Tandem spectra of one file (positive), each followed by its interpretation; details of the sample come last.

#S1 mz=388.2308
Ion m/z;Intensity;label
111.043;35;C6H7O2+
125.095;39;C8H13O+
193.121;100;C12H17O2+
219.137;56;
225.147;88;C13H21O3+
235.131;96;
281.137;31;
303.157;76;C18H23O4+ loss of CH11NO3
321.204;40;
335.184;76;C19H27O5+ loss of 2 H2O + NH3
Identity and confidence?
Ion C19H34NO7+, likely [M+NH4]+ of C19H30O7; structure open. Eluted at 517 s.

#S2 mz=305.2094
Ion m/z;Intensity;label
107.085;19;C8H11+
111.080;20;C7H11O+
119.085;26;C9H11+
133.100;18;C10H13+
135.080;19;C9H11O+
149.095;21;C10H13O+
161.095;34;C11H13O+
245.189;22;C17H25O+ loss of C2H4O2
273.183;100;C18H25O2+ loss of CH4O
305.210;87;C19H29O3+ (precursor)
Identity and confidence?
Ion formula C19H29O3+; adduct and structure open. Eluted at 518 s.

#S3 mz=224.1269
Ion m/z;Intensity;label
58.065;10;C3H8N+
60.081;6;C3H10N+
79.054;7;C6H7+
91.054;2;C7H7+
93.069;24;C7H9+
121.064;17;C8H9O+
164.115;2;
165.054;41;C9H9O3+ loss of C3H9N
200.971;3;
224.127;100;C12H18NO3+ (precursor)
Best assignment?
Ion formula C12H18NO3+; adduct and structure open. Eluted at 518 s.

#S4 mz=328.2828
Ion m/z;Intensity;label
109.101;6;C8H13+
142.158;47;C9H20N+
154.122;27;C9H16NO+
186.148;100;C10H20NO2+
328.284;6;C19H38NO3+ (precursor)
Annotation?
Best ion formula, uncertain: C19H38NO3+. Eluted at 519 s.

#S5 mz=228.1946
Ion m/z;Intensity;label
67.054;28;C5H7+
69.070;22;C5H9+
81.069;41;C6H9+
83.085;44;C6H11+
95.085;100;C7H11+
97.101;31;C7H13+
109.101;68;C8H13+
133.101;18;C10H13+ loss of C3H13NO2
175.147;66;C13H19+ loss of 2 H2O + NH3
193.158;30;C13H21O+ loss of H2O + NH3
What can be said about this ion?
Ion formula C13H26NO2+; adduct and structure open. Eluted at 519 s.

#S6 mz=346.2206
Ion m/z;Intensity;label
97.101;11;C7H13+
109.064;15;C7H9O+
111.043;10;C6H7O2+
113.059;10;C6H9O2+
125.095;20;C8H13O+
127.075;22;C7H11O2+
137.059;100;C8H9O2+
155.069;42;C8H11O3+
173.080;94;C8H13O4+
315.178;52;C16H27O6+ loss of CH5N
What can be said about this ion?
Ion formula C17H32NO6+; adduct and structure open. Eluted at 520 s.

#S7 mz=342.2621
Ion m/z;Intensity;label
71.085;33;C5H11+
99.080;83;C6H11O+
125.095;34;C8H13O+
142.122;100;C8H16NO+
193.121;31;
196.132;58;C11H18NO2+
225.147;28;C13H21O3+
228.158;57;C12H22NO3+
242.173;25;C13H24NO3+
307.225;36;C19H31O3+ loss of H2O + NH3
Best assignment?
Best ion formula, uncertain: C19H36NO4+. Eluted at 520 s.

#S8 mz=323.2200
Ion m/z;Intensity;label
81.069;56;C6H9+
93.069;19;C7H9+
109.064;52;C7H9O+
121.100;20;C9H13+
161.095;19;C11H13O+
245.189;19;C17H25O+ loss of C2H6O3
273.183;100;C18H25O2+ loss of CH6O2
291.197;42;
305.209;30;C19H29O3+ loss of H2O
323.220;49;C19H31O4+ (precursor)
Annotation?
Ion formula C19H31O4+; adduct and structure open. Eluted at 521 s.

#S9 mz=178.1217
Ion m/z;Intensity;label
58.065;17;C3H8N+
59.073;1;
88.021;3;
91.054;7;C7H7+ loss of C4H9NO
119.048;40;C8H7O+ loss of C3H9N
178.122;100;C11H16NO+ (precursor)
Best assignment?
Ion formula C11H16NO+; adduct and structure open. Eluted at 521 s.
Ranked candidates for C11H16NO [M]+: (3-formylphenyl)methyl-trimethylazanium, C[N+](C)(C)Cc1cccc(C=O)c1 (0.18); (2-formylphenyl)methyl-trimethylazanium, C[N+](C)(C)Cc1ccccc1C=O (0.18); trimethyl(phenacyl)azanium, C[N+](C)(C)CC(=O)c1ccccc1 (0.16); (4-formylphenyl)methyl-trimethylazanium, C[N+](C)(C)Cc1ccc(C=O)cc1 (0.04); none of these (0.44)

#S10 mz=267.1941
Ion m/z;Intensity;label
71.085;16;C5H11+
81.069;23;C6H9+
95.085;32;C7H11+
99.080;19;C6H11O+
109.101;18;C8H13+
133.100;17;C10H13+
151.111;37;C10H15O+
239.199;29;
249.183;42;C16H25O2+ loss of H2O
267.194;100;C16H27O3+ (precursor)
Which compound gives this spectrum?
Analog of FA 18:3;O; mass difference -28.0313, -C2H4. So [M+H]+ of C16H26O3. Likely change: C2H4 fewer (chain two carbons shorter). The link is tentative. Eluted at 522 s.

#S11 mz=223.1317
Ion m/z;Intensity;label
69.070;29;C5H9+
93.069;11;C7H9+
121.064;7;C8H9O+
125.059;7;C7H9O2+ loss of C6H10O
139.075;76;C8H11O2+ loss of C5H8O
155.069;5;C8H11O3+ loss of C5H8
163.111;8;C11H15O+ loss of C2H4O2
165.054;14;C9H9O3+ loss of C4H10
167.069;100;C9H11O3+ loss of C4H8
223.131;17;C13H19O3+ (precursor)
Best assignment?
Ion formula C13H19O3+; adduct and structure open. Eluted at 523 s.

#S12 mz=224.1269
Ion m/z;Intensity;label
58.065;10;C3H8N+
60.081;7;C3H10N+
71.917;2;
79.054;7;C6H7+
93.069;22;C7H9+
121.064;19;C8H9O+
165.054;41;C9H9O3+ loss of C3H9N
168.073;4;
200.971;2;
224.127;100;C12H18NO3+ (precursor)
What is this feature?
Ion formula C12H18NO3+; adduct and structure open. Eluted at 524 s.

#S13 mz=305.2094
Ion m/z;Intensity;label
109.064;22;C7H9O+
119.085;26;C9H11+
131.085;21;C10H11+
133.100;20;C10H13+
161.095;27;C11H13O+
191.142;40;C13H19O+
245.189;21;C17H25O+ loss of C2H4O2
247.131;20;C15H19O3+ loss of C4H10
273.183;100;C18H25O2+ loss of CH4O
305.210;28;C19H29O3+ (precursor)
Which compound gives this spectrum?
Ion formula C19H29O3+; adduct and structure open. Eluted at 524 s.
Ranked candidates for C19H28O3 [M+H]+: CCC=CC=C1C(=O)C=CC1CCCCCCCC(=O)OC (0.12); none of these (0.88)

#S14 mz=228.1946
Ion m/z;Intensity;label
67.054;27;C5H7+
69.070;19;C5H9+
81.069;40;C6H9+
83.085;44;C6H11+
95.085;100;C7H11+
97.101;30;C7H13+
109.101;61;C8H13+
133.100;18;C10H13+ loss of C3H13NO2
175.147;69;C13H19+ loss of 2 H2O + NH3
193.158;30;C13H21O+ loss of H2O + NH3
Identity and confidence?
Ion formula C13H26NO2+; adduct and structure open. Eluted at 525 s.

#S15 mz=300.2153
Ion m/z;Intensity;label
91.054;23;C7H7+
109.101;17;C8H13+
113.095;22;C7H13O+
133.100;19;C10H13+
165.126;29;C11H17O+
169.121;38;C10H17O2+
219.173;41;C15H23O+ loss of CH7NO3
247.168;55;C16H23O2+ loss of 2 H2O + NH3
265.178;73;C16H25O3+ loss of H2O + NH3
283.189;100;C16H27O4+ loss of NH3
Identity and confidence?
Ion C16H30NO4+, likely [M+NH4]+ of C16H26O4; structure open. Eluted at 526 s.

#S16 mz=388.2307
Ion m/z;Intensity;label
113.059;100;C6H9O2+
121.100;8;C9H13+
135.116;9;C10H15+
145.100;7;C11H13+
163.111;15;C11H15O+
181.121;6;C11H17O2+
191.106;11;C12H15O2+
209.116;6;C12H17O3+
227.126;51;C12H19O4+
339.178;26;C18H27O6+ loss of CH7NO
What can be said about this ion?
Ion C19H34NO7+, likely [M+NH4]+ of C19H30O7; structure open. Eluted at 526 s.

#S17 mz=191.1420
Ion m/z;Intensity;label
95.049;7;C6H7O+ loss of C7H12
95.085;6;C7H11+ loss of C6H8O
107.085;9;C8H11+ loss of C5H8O
109.101;3;
121.100;4;C9H13+ loss of C4H6O
131.085;4;C10H11+ loss of C3H8O
133.100;6;C10H13+ loss of C3H6O
135.080;100;C9H11O+ loss of C4H8
173.131;12;C13H17+ loss of H2O
191.142;56;C13H19O+ (precursor)
Identity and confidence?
Ion formula C13H19O+; adduct and structure open. Eluted at 526 s.

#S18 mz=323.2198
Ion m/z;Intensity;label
79.054;20;C6H7+
81.069;89;C6H9+
99.080;17;C6H11O+
107.085;18;C8H11+
109.064;100;C7H9O+
121.100;23;C9H13+
273.183;39;C18H25O2+ loss of CH6O2
291.195;21;C18H27O3+ loss of CH4O
305.209;28;C19H29O3+ loss of H2O
323.219;53;C19H31O4+ (precursor)
Annotation?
Ion formula C19H31O4+; adduct and structure open. Eluted at 527 s.

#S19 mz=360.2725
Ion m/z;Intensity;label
69.033;89;C4H5O+
70.036;26;
123.080;69;C8H11O+
125.095;41;C8H13O+
141.090;28;C8H13O2+
151.074;100;C9H11O2+
157.121;23;C9H17O2+
169.085;37;C9H13O3+
275.199;36;C18H27O2+ loss of CH11NO3
307.225;28;C19H31O3+ loss of 2 H2O + NH3
What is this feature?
Ion C19H38NO5+, likely [M+NH4]+ of C19H34O5; structure open. Eluted at 528 s.

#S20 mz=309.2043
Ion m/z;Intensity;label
81.069;29;C6H9+
95.085;29;C7H11+
107.085;45;C8H11+
109.101;94;C8H13+
113.059;41;C6H9O2+
125.095;100;C8H13O+
139.038;32;C7H7O3+
153.090;39;C9H13O2+
291.193;42;C18H27O3+ loss of H2O
309.202;66;C18H29O4+ (precursor)
Best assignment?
Ion formula C18H29O4+; adduct and structure open. Eluted at 529 s.

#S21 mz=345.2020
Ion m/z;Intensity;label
71.049;6;C4H7O+
81.069;2;C6H9+
95.085;2;C7H11+
121.100;2;C9H13+
127.111;24;C8H15O+
155.106;21;C9H15O2+
199.087;5;
203.105;18;C13H15O2+
285.158;4;
345.202;100;C19H30NaO4+ (precursor)
Identity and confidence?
Ion formula C19H30NaO4+; adduct and structure open. Another ion of the same compound would help confirm this. Eluted at 529 s.

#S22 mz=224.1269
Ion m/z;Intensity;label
58.065;9;C3H8N+
60.081;6;C3H10N+
79.054;7;C6H7+
91.054;2;C7H7+
93.069;21;C7H9+
119.049;2;C8H7O+
121.064;17;C8H9O+
165.054;39;C9H9O3+ loss of C3H9N
200.971;3;
224.127;100;C12H18NO3+ (precursor)
What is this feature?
Ion formula C12H18NO3+; adduct and structure open. Eluted at 530 s.

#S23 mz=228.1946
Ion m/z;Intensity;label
67.054;25;C5H7+
69.070;19;C5H9+
81.069;39;C6H9+
83.085;45;C6H11+
95.085;100;C7H11+
97.101;28;C7H13+
109.101;64;C8H13+
133.100;20;C10H13+ loss of C3H13NO2
175.147;63;C13H19+ loss of 2 H2O + NH3
193.158;29;C13H21O+ loss of H2O + NH3
Best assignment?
Ion formula C13H26NO2+; adduct and structure open. Eluted at 530 s.

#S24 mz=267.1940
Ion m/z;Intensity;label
81.069;40;C6H9+
95.085;62;C7H11+
99.080;40;C6H11O+
109.101;33;C8H13+
113.095;41;
119.085;38;C9H11+
133.100;36;C10H13+
137.095;47;C9H13O+
249.183;100;C16H25O2+ loss of H2O
267.195;69;C16H27O3+ (precursor)
What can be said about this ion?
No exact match. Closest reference: FA 18:2;O3 ([M+H-2H2O]+ 293.2111), shifted by -26.0157 (-C2H2). That gives C16H27O3+. The link is tentative. Eluted at 531 s.

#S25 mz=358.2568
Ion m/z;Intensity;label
81.069;39;C6H9+
111.043;57;C6H7O2+
129.054;34;C6H9O3+
139.075;47;C8H11O2+
163.111;32;C11H15O+
165.126;100;C11H17O+
167.069;30;C9H11O3+
273.183;34;C18H25O2+ loss of CH11NO3
291.194;58;C18H27O3+ loss of CH9NO2
323.219;36;C19H31O4+ loss of H2O + NH3
Which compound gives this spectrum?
Ion C19H36NO5+, likely [M+NH4]+ of C19H32O5; structure open. Eluted at 531 s.

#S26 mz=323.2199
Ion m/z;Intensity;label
81.069;22;C6H9+
109.064;22;C7H9O+
119.085;22;C9H11+
145.100;26;C11H13+
147.079;20;C10H11O+
217.157;26;C15H21O+
273.183;100;C18H25O2+ loss of CH6O2
291.193;52;C18H27O3+ loss of CH4O
305.209;49;C19H29O3+ loss of H2O
323.218;32;C19H31O4+ (precursor)
Identity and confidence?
Ion formula C19H31O4+; adduct and structure open. Eluted at 532 s.

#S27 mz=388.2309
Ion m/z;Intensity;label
113.059;56;C6H9O2+
121.100;9;C9H13+
163.111;23;C11H15O+
181.121;20;C11H17O2+
191.105;26;C12H15O2+
203.127;11;C10H19O4+
209.116;19;C12H17O3+
227.126;100;C12H19O4+
339.178;29;C18H27O6+ loss of CH7NO
357.188;14;C18H29O7+ loss of CH5N
What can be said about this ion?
Ion C19H34NO7+, likely [M+NH4]+ of C19H30O7; structure open. Eluted at 532 s.

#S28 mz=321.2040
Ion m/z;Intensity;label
81.069;14;C6H9+
85.064;22;C5H9O+
111.080;13;C7H11O+
135.080;21;C9H11O+
173.095;20;C12H13O+
205.121;22;C13H17O2+
261.184;16;C17H25O2+ loss of C2H4O2
271.168;32;C18H23O2+ loss of CH6O2
289.178;51;C18H25O3+ loss of CH4O
321.202;100;C19H29O4+ (precursor)
Annotation?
Ion formula C19H29O4+; adduct and structure open. Eluted at 533 s.

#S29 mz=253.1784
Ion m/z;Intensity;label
81.069;58;C6H9+
93.069;62;C7H9+
95.085;71;C7H11+
107.085;85;C8H11+
109.064;58;C7H9O+
119.085;76;C9H11+
121.100;55;C9H13+
207.100;63;
221.116;83;
235.168;100;C15H23O2+ loss of H2O
Best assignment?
Ion formula C15H25O3+; adduct and structure open. Eluted at 533 s.

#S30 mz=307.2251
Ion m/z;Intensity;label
81.069;23;C6H9+
93.069;19;C7H9+
95.085;21;C7H11+
105.069;20;C8H9+
107.085;19;C8H11+
119.085;22;C9H11+
133.100;19;C10H13+
163.111;21;C11H15O+
275.199;100;C18H27O2+ loss of CH4O
307.224;38;C19H31O3+ (precursor)
What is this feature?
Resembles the [M+H-2H2O]+ spectrum of FA 18:2;O3 (m/z 293.2111); the precursor differs by +CH2. Ion formula C19H31O3+. Suggests one more CH2 (methylated form or homolog). Treat the relationship as a lead only. Eluted at 534 s.

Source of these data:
Listed for the study as a whole: environmental samples, Synechococcus
Instrument: Q Exactive Plus
Preparation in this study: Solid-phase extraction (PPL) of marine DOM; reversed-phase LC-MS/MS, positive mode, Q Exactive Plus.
Material: algal extract
Method: positive mode MS2, Q Exactive Plus
Dataset: DOM Inter-Laboratory-LCMS-2021-Lab030
Keywords: DOM, Interlab study
